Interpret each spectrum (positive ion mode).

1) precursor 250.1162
- 70.065 10 [C4H8N+]
- 72.081 11 [C4H10N+]
- 84.081 8 [C5H10N+]
- 86.097 17 [C5H12N+]
- 104.053 4
- 110.071 11 [C5H8N3+]
- 129.103 3 [C6H13N2O+]
- 138.053 19 [C5H9NNaO2+]
- 154.048 4 [C5H9NNaO3+ loss of C5H8N2]
- 154.084 8 [C6H13NNaO2+ loss of C4H4N2O]
- 166.061 3 [C7H8N3O2+ loss of C3H9NaO]
- 178.134 4
- 187.060 3
- 250.116 100 [C10H17N3NaO3+ (precursor)]
ID: Ion formula C10H17N3NaO3+; adduct and structure open. Class: Carboxylic acids and derivatives. Another ion of the same compound would help confirm this. RT = 43 s

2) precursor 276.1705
- 70.066 23 [C4H8N+]
- 72.081 25 [C4H10N+]
- 84.081 61 [C5H10N+]
- 86.096 91 [C5H12N+]
- 91.054 17 [C7H7+]
- 110.072 20 [C5H8N3+]
- 120.081 45 [C8H10N+]
- 129.102 44 [C6H13N2O+]
- 132.102 23 [C6H14NO2+]
- 136.076 23 [C8H10NO+]
- 189.124 16
- 259.144 100 [C15H19N2O2+ loss of NH3]
- 260.148 24
- 276.170 65 [C15H22N3O2+ (precursor)]
ID: Tentative composition C15H22N3O2+. RT = 41 s

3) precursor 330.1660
- 56.050 5 [C3H6N+]
- 72.081 28 [C4H10N+]
- 74.060 35 [C3H8NO+]
- 84.044 10 [C4H6NO+]
- 86.096 12 [C5H12N+]
- 102.055 24 [C4H8NO2+]
- 120.066 100 [C4H10NO3+]
- 121.069 4
- 138.092 4
- 183.113 47 [C9H15N2O2+]
- 184.117 4
- 185.165 6 [C10H21N2O+]
- 211.108 4 [C10H15N2O3+]
- 312.155 8 [C14H22N3O5+ loss of H2O]
ID: Ion formula C14H24N3O6+; adduct and structure open. RT = 43 s

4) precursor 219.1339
- 60.045 100 [C2H6NO+]
- 72.081 9 [C4H10N+]
- 74.060 31 [C3H8NO+]
- 86.097 76 [C5H12N+]
- 87.055 6 [C3H7N2O+]
- 90.055 9
- 118.086 8
- 128.107 6 [C7H14NO+ loss of C2H5NO3]
- 132.102 90 [C6H14NO2+ loss of C3H5NO2]
- 133.106 6
- 172.133 12
- 173.129 55 [C8H17N2O2+ loss of CH2O2]
- 201.124 7 [C9H17N2O3+ loss of H2O]
- 219.134 20 [C9H19N2O4+ (precursor)]
ID: Putatively Serylleucine (C9H18N2O4, [M+H]+): CC(C)CC(NC(=O)C(N)CO)C(=O)O The isomer Ser-Ile (CCC(C)C(NC(=O)C(N)CO)C(=O)O) fits about as well. Compound class: Organic acids and derivatives / Carboxylic acids and derivatives. RT = 42 s

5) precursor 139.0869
- 80.050 2
- 94.065 1
- 96.068 3
- 98.060 2
- 109.076 23 [C6H9N2+ loss of CH2O]
- 110.079 1
- 111.055 2
- 111.968 2
- 121.076 100 [C7H9N2+ loss of H2O]
- 122.080 8
- 139.087 83 [C7H11N2O+ (precursor)]
ID: Likely formula C7H10N2O ([M+H]+, ion C7H11N2O+). RT = 42 s.
Possible structures for C7H10N2O [M+H]+ (probability): 2-(3-methylpyrazin-2-yl)ethanol, Cc1nccnc1CCO (0.30); 2-(6-methylpyrazin-2-yl)ethanol, Cc1cncc(CCO)n1 (0.21); 2-(5-methylpyrazin-2-yl)ethanol, Cc1cnc(CCO)cn1 (0.05); 3-(2-methyl-1H-imidazol-5-yl)prop-2-en-1-ol, Cc1ncc(C=CCO)[nH]1 (0.03); none of these (0.41)

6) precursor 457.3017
- 70.065 76 [C4H8N+]
- 71.069 3
- 72.081 2
- 84.081 5 [C5H10N+]
- 86.097 8 [C5H12N+]
- 116.071 12 [C5H10NO2+]
- 129.103 5 [C6H13N2O+]
- 183.150 2
- 215.139 1
- 229.155 100 [C11H21N2O3+]
- 230.113 7 [C9H16N3O4+]
- 230.158 8
- 275.139 3
- 276.142 2
ID: Ion formula C22H41N4O6+; adduct and structure open. Class: Carboxylic acids and derivatives. RT = 46 s

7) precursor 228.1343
- 69.070 4 [C5H9+]
- 70.065 24 [C4H8N+]
- 85.040 13 [C3H5N2O+]
- 86.096 53 [C5H12N+]
- 96.081 3
- 113.035 8 [C4H5N2O2+]
- 113.107 9 [C6H13N2+]
- 116.071 77 [C5H10NO2+]
- 141.102 61 [C7H13N2O+ loss of C3H5NO2]
- 142.106 5
- 169.097 30 [C8H13N2O2+ loss of C2H5NO]
- 211.108 100 [C10H15N2O3+ loss of NH3]
- 212.111 11
- 228.134 3 [C10H18N3O3+ (precursor)]
ID: Likely formula C10H17N3O3 ([M+H]+, ion C10H18N3O3+). Class: Carboxylic acids and derivatives. RT = 41 s.
Possible structures for C10H17N3O3 [M+H]+ (probability): Cordycedipeptide A, CCC(C)C1NC(=O)C(CC(N)=O)NC1=O (0.39); CC(C)CC1NC(=O)C(CC(N)=O)NC1=O (0.20); none of these (0.41)

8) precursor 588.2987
- 60.045 10 [C2H6NO+]
- 70.065 47 [C4H8N+]
- 72.081 8 [C4H10N+]
- 74.060 9 [C3H8NO+]
- 185.056 7 [C7H9N2O4+]
- 187.108 100 [C8H15N2O3+]
- 188.112 8
- 202.083 43 [C7H12N3O4+]
- 268.093 21 [C11H14N3O5+]
- 285.119 76 [C11H17N4O5+]
- 286.123 10
- 303.130 32
- 384.188 27
- 402.198 8 [C16H28N5O7+]
ID: Likely formula C24H41N7O10 ([M+H]+, ion C24H42N7O10+). Class: Carboxylic acids and derivatives. RT = 44 s

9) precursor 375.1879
- 70.065 37 [C4H8N+]
- 84.045 32 [C4H6NO+]
- 86.096 58 [C5H12N+]
- 87.055 27 [C3H7N2O+]
- 102.055 63 [C4H8NO2+]
- 120.066 100 [C4H10NO3+]
- 129.066 20 [C5H9N2O2+]
- 181.061 20 [C8H9N2O3+]
- 183.113 30 [C9H15N2O2+]
- 199.072 25 [C8H11N2O4+]
- 201.124 21 [C9H17N2O3+]
- 216.098 44 [C8H14N3O4+]
- 226.082 35 [C9H12N3O4+]
- 244.093 39 [C9H14N3O5+]
ID: Likely formula C15H26N4O7 ([M+H]+, ion C15H27N4O7+). RT = 44 s.
Possible structures for C15H26N4O7 [M+H]+ (probability): Asn-Glu-Ile, CCC(C)C(NC(=O)C(CCC(=O)O)NC(=O)C(N)CC(N)=O)C(=O)O (0.07); Asn-Glu-Leu, CC(C)CC(NC(=O)C(CCC(=O)O)NC(=O)C(N)CC(N)=O)C(=O)O (0.06); none of these (0.87)

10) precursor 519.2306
- 84.045 85 [C4H6NO+]
- 86.097 52 [C5H12N+]
- 102.055 96 [C4H8NO2+]
- 129.066 13 [C5H9N2O2+]
- 130.050 39 [C5H8NO3+]
- 148.061 45 [C5H10NO4+]
- 197.129 72 [C10H17N2O2+]
- 215.139 75 [C10H19N2O3+]
- 225.123 28 [C11H17N2O3+]
- 241.082 53 [C10H13N2O5+]
- 243.134 16 [C11H19N2O4+]
- 259.092 100 [C10H15N2O6+]
- 260.096 11
- 277.103 15 [C10H17N2O7+]
ID: Likely formula C21H34N4O11 ([M+H]+, ion C21H35N4O11+). Class: Polypeptides. RT = 45 s.
Possible structures for C21H34N4O11 [M+H]+ (probability): CC(C)CC(NC(=O)C(N)CCC(=O)O)C(=O)NC(CCC(=O)O)C(=O)NC(CCC(=O)O)C(=O)O (in silico) (0.15); none of these (0.85)

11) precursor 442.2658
- 70.065 74 [C4H8N+]
- 71.069 3
- 72.081 6 [C4H10N+]
- 86.097 17 [C5H12N+]
- 110.071 3
- 116.071 3
- 129.102 3
- 133.061 9 [C4H9N2O3+]
- 185.165 9 [C10H21N2O+]
- 213.087 12 [C9H13N2O4+]
- 213.160 3
- 229.155 2
- 230.113 100 [C9H16N3O4+]
- 231.118 9
ID: Likely formula C20H35N5O6 ([M+H]+, ion C20H36N5O6+). RT = 45 s.
Possible structures for C20H35N5O6 [M+H]+ (probability): CC(C)CC(N)C(=O)NC(C(=O)N1CCCC1C(=O)NC(CC(N)=O)C(=O)O)C(C)C (in silico) (0.07); CCC(C)C(N)C(=O)NC(C(=O)N1CCCC1C(=O)NC(CC(N)=O)C(=O)O)C(C)C (in silico) (0.04); none of these (0.89)

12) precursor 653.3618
- 70.065 21 [C4H8N+]
- 72.081 2
- 84.044 5 [C4H6NO+]
- 84.081 35 [C5H10N+]
- 85.084 2
- 129.066 5 [C5H9N2O2+]
- 129.102 100 [C6H13N2O+]
- 130.106 7
- 169.134 25 [C9H17N2O+]
- 170.137 2
- 189.124 3
- 197.129 12 [C10H17N2O2+]
- 240.134 6 [C11H18N3O3+]
- 286.176 8 [C13H24N3O4+]
ID: Ion formula C29H49N8O9+; adduct and structure open. Class: Polypeptides. RT = 43 s

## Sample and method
Organism or sample type: Lactobacillus gasseri
Acquired on: Q Exactive
Preparation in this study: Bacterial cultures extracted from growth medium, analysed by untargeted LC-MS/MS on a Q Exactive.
This injection: time: 0 h; strain: G000014425 | Lactobacillus gasseri MV-22; material: bacterial culture; treatment: no bile acids (control)
Title: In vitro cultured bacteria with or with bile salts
Keywords: Bile acids, Mono-culture
